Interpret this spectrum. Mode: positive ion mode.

{"title": 1, "precursorMz": 290.2477, "chargeState": "1+", "peaks": [[290.2484,10000,"C19H32NO+ (precursor)"],[272.2377,1178,"C19H30N+ (loss of H2O)"],[220.1701,825,"C14H22NO+ (loss of C5H10)"],[216.1753,310,"C15H22N+ (loss of C4H10O)"],[273.2415,261],[204.1750,162,"C14H22N+ (loss of C5H10O)"],[206.1547,143,"C13H20NO+ (loss of C6H12)"],[233.1782,133,"C15H23NO+•"],[221.1744,107],[230.1903,95,"C16H24N+ (loss of C3H8O)"],[229.1826,78],[243.1994,75],[242.1910,73,"C17H24N+ (loss of C2H8O)"],[228.1748,67,"C16H22N+ (loss of C3H10O)"]]}
Annotation: Likely formula C19H31NO ([M+H]+, ion C19H32NO+). Estimated probability 0.70. tR 32.6 min.

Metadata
Sample origin: Pseudomonas aurantiaca
Acquired on: maXis
Preparation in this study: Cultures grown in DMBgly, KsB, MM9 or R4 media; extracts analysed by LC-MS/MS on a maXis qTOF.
Medium: KsB
Strain: PB-St2
Data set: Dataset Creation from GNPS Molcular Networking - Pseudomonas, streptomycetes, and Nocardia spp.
